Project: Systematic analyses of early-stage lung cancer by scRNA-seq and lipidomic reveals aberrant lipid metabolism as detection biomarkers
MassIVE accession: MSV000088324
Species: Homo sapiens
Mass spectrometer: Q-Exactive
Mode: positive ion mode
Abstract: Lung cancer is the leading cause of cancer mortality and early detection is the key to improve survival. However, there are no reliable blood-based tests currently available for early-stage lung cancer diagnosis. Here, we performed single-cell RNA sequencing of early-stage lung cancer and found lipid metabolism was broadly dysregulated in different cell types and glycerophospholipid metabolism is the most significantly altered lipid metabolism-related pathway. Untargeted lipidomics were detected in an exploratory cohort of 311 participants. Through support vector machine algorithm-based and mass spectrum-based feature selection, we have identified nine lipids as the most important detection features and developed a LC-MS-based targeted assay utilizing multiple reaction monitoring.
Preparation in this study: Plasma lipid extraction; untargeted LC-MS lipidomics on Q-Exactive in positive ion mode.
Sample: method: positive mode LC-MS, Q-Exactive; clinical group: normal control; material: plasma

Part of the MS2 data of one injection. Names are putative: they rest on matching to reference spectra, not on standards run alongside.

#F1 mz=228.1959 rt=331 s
S (25-100%) | 67.055 [C5H7+ (C8H19NO2 lost)] / 81.071 [C6H9+ (C7H17NO2 lost)] / 83.086 [C6H11+ (C7H15NO2 lost)] / 95.086 [C7H11+ (C6H15NO2 lost)] / 109.102 [C8H13+ (C5H13NO2 lost)] / 175.149 [C13H19+ (2 H2O + NH3 lost)]
M (5-25%) | 55.055 [C4H7+ (C9H19NO2 lost)] / 69.071 [C5H9+ (C8H17NO2 lost)] / 84.960 / 85.066 [C5H9O+ (C8H17NO lost)] / 93.071 [C7H9+ (C6H17NO2 lost)] / 97.065 [C6H9O+ (C7H17NO lost)] / 97.102 [C7H13+ (C6H13NO2 lost)] / 102.128 [C6H16N+ (C7H10O2 lost)] / 106.065 [C7H8N+ (C6H18O2 lost)] / 107.086 [C8H11+ (C5H15NO2 lost)] / 111.081 [C7H11O+ (C6H15NO lost)] / 119.086 [C9H11+ (C4H15NO2 lost)] / 133.102 [C10H13+ (C3H13NO2 lost)] / 137.096 / 147.117 [C11H15+ (C2H11NO2 lost)] / 149.133 [C11H17+ (C2H9NO2 lost)] / 151.148 [C11H19+ (C2H7NO2 lost)] / 184.100 / 186.058 / 193.159 [C13H21O+ (H2O + NH3 lost)] / 210.186 [C13H24NO+ (H2O lost)] / 228.196 [C13H26NO2+ precursor]
-> Composition C13H26NO2+; not identified further. Likely class: Fatty Acyls.

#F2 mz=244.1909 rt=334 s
S (25-100%) | 55.055 [C4H7+ (C9H19NO3 lost)] / 67.055 [C5H7+ (C8H19NO3 lost)] / 69.071 [C5H9+ (C8H17NO3 lost)] / 81.071 [C6H9+ (C7H17NO3 lost)] / 83.086 [C6H11+ (C7H15NO3 lost)] / 95.086 [C7H11+ (C6H15NO3 lost)] / 97.102 [C7H13+ (C6H13NO3 lost)] / 107.086 [C8H11+ (C5H15NO3 lost)] / 121.102 [C9H13+ (C4H13NO3 lost)] / 163.149 [C12H19+ (CH7NO3 lost)] / 181.159 [C12H21O+ (CH5NO2 lost)]
M (5-25%) | 57.071 [C4H9+ (C9H17NO3 lost)] / 71.086 [C5H11+ (C8H15NO3 lost)] / 79.055 [C6H7+ (C7H19NO3 lost)] / 85.066 [C5H9O+ (C8H17NO2 lost)] / 93.071 [C7H9+ (C6H17NO3 lost)] / 97.065 [C6H9O+ (C7H17NO2 lost)] / 99.081 [C6H11O+ (C7H15NO2 lost)] / 100.076 [C5H10NO+ (C8H16O2 lost)] / 109.102 [C8H13+ (C5H13NO3 lost)] / 111.081 [C7H11O+ (C6H15NO2 lost)] / 111.117 [C8H15+ (C5H11NO3 lost)] / 123.117 [C9H15+ (C4H11NO3 lost)] / 125.096 [C8H13O+ (C5H13NO2 lost)] / 135.117 [C10H15+ (C3H11NO3 lost)] / 164.152 / 198.185 [C12H24NO+ (CH2O2 lost)] / 226.180 [C13H24NO2+ (H2O lost)]
-> Likely formula C13H25NO3 ([M+H]+, ion C13H26NO3+). Likely class: Fatty Acyls.
Ranked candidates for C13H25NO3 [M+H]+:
- 13-amino-13-oxotridecanoic acid, NC(=O)CCCCCCCCCCCC(=O)O (in silico): 0.13
- none of these: 0.87

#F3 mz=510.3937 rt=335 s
S (25-100%) | 104.108 [C5H14NO+] / 510.394 [C26H57NO6P+ precursor]
M (5-25%) | 57.071 [C4H9+] / 59.061 / 60.082 [C3H10N+] / 71.086 [C5H11+] / 85.102 [C6H13+] / 86.097 [C5H12N+] / 125.000 [C2H6O4P+] / 184.074 [C5H15NO4P+]
W (0-5%) | 73.029 / 89.060 / 101.060 / 105.111 / 111.045 / 129.055 / 147.066 / 311.258
-> [M+H]+ of LPC O-18:0, C26H56NO6P; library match, given at the level the spectrum supports. (ether lysophosphatidylcholine)

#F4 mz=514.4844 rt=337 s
S (25-100%) | 57.071 [C4H9+] / 59.061 / 71.086 [C5H11+] / 85.102 [C6H13+] / 88.113 / 101.060 [C5H9O2+] / 111.044 [C6H7O2+] / 129.055 [C6H9O3+] / 147.066 [C6H11O4+] / 297.242
M (5-25%) | 91.929 / 99.117 [C7H15+] / 102.128 / 311.259 / 315.252 [C18H35O4+ (C13H29N lost)] / 329.270 [C19H37O4+ (C12H27N lost)] / 497.456 [C31H61O4+ (NH3 lost)] / 498.460
W (0-5%) | 61.951 / 69.071 [C5H9+] / 72.090 / 75.915 / 83.050 [C5H7O+] / 271.784 / 334.220 / 401.340 / 491.600
-> Composition C31H64NO4+; not identified further. Likely class: Fatty Acyls.

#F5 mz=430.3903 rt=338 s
S (25-100%) | 98.097 [C6H12N+] / 156.139 [C9H18NO+] / 174.149 [C9H20NO2+] / 297.279 [C19H37O2+ (C6H15NO2 lost)] / 430.390 [C25H52NO4+ precursor]
M (5-25%) | 57.071 [C4H9+] / 59.061 / 71.086 [C5H11+] / 81.070 [C6H9+] / 83.086 [C6H11+] / 85.065 [C5H9O+] / 85.102 [C6H13+] / 90.977 / 91.929 / 95.086 [C7H11+] / 116.107 [C6H14NO+] / 298.283
W (0-5%) | 59.050 [C3H7O+] / 67.055 [C5H7+] / 69.071 [C5H9+] / 93.070 / 96.081 / 97.102 [C7H13+] / 109.101 [C8H13+] / 114.092 / 123.117 / 175.152 / 226.951
-> Likely formula C25H51NO4 ([M+H]+, ion C25H52NO4+). Likely class: Fatty Acyls.
Ranked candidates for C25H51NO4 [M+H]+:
- CCCCCCCCCCCCCCCC(=O)OC(C)CN(CC(C)O)CC(C)O (in silico): 0.19
- none of these: 0.81

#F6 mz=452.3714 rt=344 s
S (25-100%) | 59.061 / 89.060 / 174.149 [C9H20NO2+] / 239.150 / 452.372 [C25H51NNaO4+ precursor]
M (5-25%) | 57.071 [C4H9+] / 73.029 [C3H5O2+] / 87.045 [C4H7O2+] / 91.932 / 98.097 [C6H12N+] / 107.070 [C4H11O3+] / 111.045 [C6H7O2+] / 116.143 [C7H18N+] / 133.086 / 145.122 [C8H17O2+] / 155.070 [C8H11O3+] / 156.138 / 163.132 / 217.108 / 317.196 / 407.335
W (0-5%) | 137.121
-> Composition C25H51NNaO4+; not identified further. Another ion of the same compound would help confirm this.

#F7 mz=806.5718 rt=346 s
S (25-100%) | 91.932 / 184.074 [C5H15NO4P+]
M (5-25%) | 59.061 / 86.097 [C5H12N+] / 125.000 [C2H6O4P+]
W (0-5%) | 76.020 / 89.952 / 144.115 / 503.397
-> Lipid: PC 38:6 (C46H80NO8P, [M+H]+).

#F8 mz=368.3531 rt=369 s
S (25-100%) | 69.071 [C5H9+] / 83.086 [C6H11+] / 336.327 [C22H42NO+ (CH4O lost)] / 368.352 [C23H46NO2+ precursor]
M (5-25%) | 55.055 [C4H7+] / 57.071 [C4H9+] / 59.061 / 91.933 / 95.086 [C7H11+] / 97.102 [C7H13+] / 103.076 [C5H11O2+]
W (0-5%) | 67.055 [C5H7+] / 70.098 / 71.086 [C5H11+] / 80.001 / 81.071 [C6H9+] / 93.071 [C7H9+] / 109.102 [C8H13+] / 111.117 [C8H15+] / 121.102 [C9H13+] / 164.920 / 198.213 / 337.329 / 351.876
-> Likely formula C23H45NO2 ([M+H]+, ion C23H46NO2+).

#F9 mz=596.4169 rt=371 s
S (25-100%) | 137.060 [C8H9O2+] / 403.357 [C27H47O2+ (C6H11NO6 lost)]
M (5-25%) | 59.061 / 88.113 / 91.929 / 97.102 [C7H13+] / 111.117 [C8H15+] / 141.019 [C6H5O4+]
W (0-5%) | 57.071 / 69.071 / 71.086 [C5H11+] / 85.029 [C4H5O2+] / 85.102 [C6H13+] / 109.102 / 138.063 / 203.071 / 494.083
-> Likely formula C33H54O8 ([M+NH4]+, ion C33H58NO8+).

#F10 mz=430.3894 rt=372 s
S (25-100%) | 98.097 [C6H12N+] / 174.149 [C9H20NO2+] / 297.280 [C19H37O2+ (C6H15NO2 lost)] / 430.390 [C25H52NO4+ precursor]
M (5-25%) | 57.071 [C4H9+] / 59.061 / 71.086 [C5H11+] / 81.071 [C6H9+] / 85.102 [C6H13+] / 95.086 [C7H11+] / 116.108 [C6H14NO+] / 156.139 [C9H18NO+] / 391.338 / 392.342
W (0-5%) | 59.050 [C3H7O+] / 67.055 / 69.071 / 83.086 [C6H11+] / 85.065 / 90.977 / 91.929 / 96.082 / 97.102 [C7H13+] / 109.101 / 114.092 [C6H12NO+] / 175.152 / 298.283
-> Likely formula C25H51NO4 ([M+H]+, ion C25H52NO4+). Likely class: Fatty Acyls.
Ranked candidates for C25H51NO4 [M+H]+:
- CCCCCCCCCCCCCCCC(=O)OC(C)CN(CC(C)O)CC(C)O (in silico): 0.19
- none of these: 0.81

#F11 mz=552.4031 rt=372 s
S (25-100%) | 86.097 [C5H12N+] / 104.108 [C5H14NO+] / 184.074 [C5H15NO4P+] / 552.403 [C28H59NO7P+ precursor]
M (5-25%) | 59.061 / 60.082 [C3H10N+] / 125.000 [C2H6O4P+] / 534.393 [C28H57NO6P+ (H2O lost)]
W (0-5%) | 88.113 / 91.929 / 91.934
-> [M+H]+ of LPC 20:0, C28H58NO7P (rule-based lipid annotation).

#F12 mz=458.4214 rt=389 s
S (25-100%) | 174.149 [C9H20NO2+] / 325.311 [C21H41O2+ (C6H15NO2 lost)] / 458.421 [C27H56NO4+ precursor]
M (5-25%) | 57.071 [C4H9+] / 59.061 / 71.086 [C5H11+] / 85.102 [C6H13+] / 88.113 [C5H14N+] / 95.086 [C7H11+] / 98.097 [C6H12N+] / 116.107 [C6H14NO+] / 156.138 [C9H18NO+] / 326.314
W (0-5%) | 50.936 / 67.055 [C5H7+] / 69.071 [C5H9+] / 74.097 [C4H12N+] / 81.071 [C6H9+] / 83.086 [C6H11+] / 91.933 / 97.102 [C7H13+] / 101.060 [C5H9O2+] / 109.102 [C8H13+] / 111.044 [C6H7O2+] / 123.117 [C9H15+] / 129.055 [C6H9O3+] / 147.066 [C6H11O4+] / 441.401
-> Composition C27H56NO4+; not identified further. Likely class: Fatty Acyls.
Ranked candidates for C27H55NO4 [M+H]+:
- CCCCCCCCCCCCCCCCCC(=O)OC(C)CN(CC(C)O)CC(C)O (in silico): 0.12
- none of these: 0.88

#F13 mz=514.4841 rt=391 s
S (25-100%) | 57.071 [C4H9+] / 59.061 / 71.086 [C5H11+] / 85.102 [C6H13+] / 88.113 / 101.060 [C5H9O2+] / 111.045 [C6H7O2+] / 129.055 [C6H9O3+] / 147.065 [C6H11O4+] / 297.243 / 497.457 [C31H61O4+ (NH3 lost)]
M (5-25%) | 55.055 [C4H7+] / 83.050 [C5H7O+] / 91.929 / 99.118 [C7H15+] / 311.258 / 315.254 [C18H35O4+ (C13H29N lost)] / 329.268
W (0-5%) | 58.074 / 59.923 / 69.071 [C5H9+] / 90.934 / 95.087 [C7H11+] / 102.128 / 113.133 [C8H17+] / 219.093
-> Composition C31H64NO4+; not identified further. Likely class: Fatty Acyls.

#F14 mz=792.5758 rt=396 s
S (25-100%) | 184.074 [C5H15NO4P+]
M (5-25%) | 86.097 [C5H12N+] / 125.000 [C2H6O4P+] / 774.567 [C42H81NO9P+ (H2O lost)]
W (0-5%) | 60.082 / 104.108 / 185.078 / 341.237 / 756.556
-> Lipid PC 34:1;O2 (C42H82NO10P, [M+H]+); chains and positions are not fixed.

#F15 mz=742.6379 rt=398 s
S (25-100%) | 101.041 / 157.067 [C11H9O+] / 341.306 [C21H41O3+] / 381.298 / 382.301 / 383.304 / 441.339 [C29H45O3+] / 707.601 [C47H79O4+ (H2O + NH3 lost)]
M (5-25%) | 57.034 [C3H5O+] / 57.071 [C4H9+] / 67.055 [C5H7+] / 69.071 [C5H9+] / 71.086 [C5H11+] / 81.071 [C6H9+] / 83.086 [C6H11+] / 85.102 [C6H13+] / 95.086 [C7H11+] / 97.102 [C7H13+] / 100.045 / 109.102 [C8H13+] / 156.070 / 175.078 / 384.308 / 401.285 [C29H37O+] / 440.344 / 442.343 / 607.567 [C39H75O4+ (C8H9NO lost)] / 708.602
-> Formula only (level 4): ion C47H84NO5+; adduct uncertain.

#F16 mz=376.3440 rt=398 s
S (25-100%) | 57.071 / 71.086 [C5H11+] / 85.102 [C6H13+] / 95.086 [C7H11+] / 267.268 [C18H35O+ (C3H11NO3 lost)] / 341.306 [C21H41O3+ (H2O + NH3 lost)]
M (5-25%) | 67.055 / 69.071 / 81.071 [C6H9+] / 83.086 [C6H11+] / 97.102 [C7H13+] / 109.102 [C8H13+] / 111.117 [C8H15+] / 123.117 [C9H15+] / 285.279 [C18H37O2+ (C3H9NO2 lost)] / 342.309 / 359.316
W (0-5%) | 55.055 / 57.034 / 75.045 [C3H7O2+] / 91.930 / 99.117 [C7H15+] / 137.133 [C10H17+] / 249.259 [C18H33+ (C3H13NO4 lost)] / 268.272
-> Level 3: C21H42O4 | [M+NH4]+ | MG 18:0 or isomer. Class: monoacylglycerol.

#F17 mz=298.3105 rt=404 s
S (25-100%) | 298.312 [C19H40NO+ precursor]
M (5-25%) | 57.071 [C4H9+] / 71.086 [C5H11+] / 102.092 [C5H12NO+ (C14H28 lost)]
W (0-5%) | 58.030 [C2H4NO+] / 67.055 [C5H7+] / 69.071 [C5H9+] / 81.071 [C6H9+] / 83.086 [C6H11+] / 85.102 [C6H13+] / 88.076 [C4H10NO+] / 91.932 / 95.086 [C7H11+] / 116.107 [C6H14NO+ (C13H26 lost)]
-> Likely formula C19H39NO ([M+H]+, ion C19H40NO+). Likely class: Fatty Acyls.
Ranked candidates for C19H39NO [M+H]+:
- N-methyloctadecanamide, CCCCCCCCCCCCCCCCCC(=O)NC: 0.49
- nonadecanamide, CCCCCCCCCCCCCCCCCCC(N)=O: 0.07
- none of these: 0.44

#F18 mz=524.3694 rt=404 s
S (25-100%) | 86.097 [C5H12N+] / 104.108 [C5H14NO+] / 184.074 [C5H15NO4P+] / 524.372 [C26H55NO7P+ precursor]
M (5-25%) | 60.082 [C3H10N+] / 71.086 [C5H11+] / 125.000 [C2H6O4P+] / 164.921 / 479.268 / 506.361 [C26H53NO6P+ (H2O lost)]
W (0-5%) | 57.071 / 80.948 / 91.929 / 105.111 / 185.077 / 341.307
-> Fragments are those of a lysophosphatidylcholine. Mass fits LPC 18:0, C26H54NO7P, as [M+H]+.

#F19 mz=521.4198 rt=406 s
S (25-100%) | 55.055 [C4H7+] / 67.055 [C5H7+] / 69.071 [C5H9+] / 81.071 [C6H9+] / 83.050 [C5H7O+] / 83.086 [C6H11+] / 93.071 [C7H9+] / 95.086 [C7H11+] / 97.102 [C7H13+] / 101.060 [C5H9O2+] / 109.102 [C8H13+] / 111.045 [C6H7O2+] / 129.055 [C6H9O3+] / 391.358 [C26H47O2+ (C6H10O3 lost)] / 503.411 [C32H55O4+ (H2O lost)] / 521.422 [C32H57O5+ precursor]
M (5-25%) | 107.086 [C8H11+] / 119.086 [C9H11+] / 121.101 [C9H13+] / 133.101 [C10H13+] / 135.117 [C10H15+] / 147.117 [C11H15+] / 163.148 [C12H19+] / 184.074 [C9H12O4+•] / 223.169 [C14H23O2+] / 375.363 [C26H47O+ (C6H10O4 lost)] / 467.389 [C32H51O2+ (3 H2O lost)] / 485.401 [C32H53O3+ (2 H2O lost)]
-> Formula only (level 4): ion C32H57O5+; adduct uncertain.

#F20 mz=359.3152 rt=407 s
S (25-100%) | 57.070 [C4H9+] / 71.086 [C5H11+] / 81.071 [C6H9+] / 85.102 [C6H13+] / 95.086 [C7H11+] / 97.102 [C7H13+] / 109.102 [C8H13+] / 267.269 [C18H35O+ (C3H8O3 lost)] / 341.306 [C21H41O3+ (H2O lost)]
M (5-25%) | 67.055 [C5H7+] / 69.071 [C5H9+] / 83.086 [C6H11+] / 111.117 [C8H15+] / 123.117 [C9H15+] / 137.133 [C10H17+] / 285.280 [C18H37O2+ (C3H6O2 lost)] / 342.310
W (0-5%) | 55.055 [C4H7+] / 57.034 [C3H5O+] / 58.074 / 72.089 / 75.045 [C3H7O2+] / 96.090 / 125.132 [C9H17+] / 151.148 [C11H19+] / 249.258 [C18H33+ (C3H10O4 lost)] / 268.272 / 298.311
-> Lipid MG 18:0 (C21H42O4, [M+H]+), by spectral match. Compound class: monoacylglycerol.

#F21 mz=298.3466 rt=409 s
S (25-100%) | 57.071 [C4H9+] / 298.347 [C20H44N+ precursor]
M (5-25%) | 71.086 [C5H11+] / 85.102 [C6H13+] / 102.092
W (0-5%) | 58.030 / 69.071 [C5H9+] / 81.070 / 88.076 / 91.928 / 91.934 / 95.086 / 103.076 / 116.107 / 130.124
-> Composition C20H44N+; not identified further.

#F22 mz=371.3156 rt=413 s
S (25-100%) | 71.086 [C5H11+] / 101.060 [C5H9O2+] / 111.045 [C6H7O2+] / 129.055 [C6H9O3+] / 147.065 [C6H11O4+]
M (5-25%) | 55.055 [C4H7+] / 57.071 [C4H9+ (piece *CCCC)] / 83.050 [C5H7O+] / 90.977
W (0-5%) | 85.102 / 91.930 / 130.058 / 234.950 / 241.180 [C14H25O3+ (piece *C(=O)CCCCC(=O)OCC(CC)CCCC)] / 259.191 [C14H27O4+ (piece *OC(=O)CCCCC(=O)OCC(CC)CCCC)]
-> [M+H]+, C22H42O4, CCCCC(CC)COC(=O)CCCCC(=O)OCC(CC)CCCC, Di(2-ethylhexyl) adipate [level 2]. (Lipids and lipid-like molecules / Fatty Acyls)
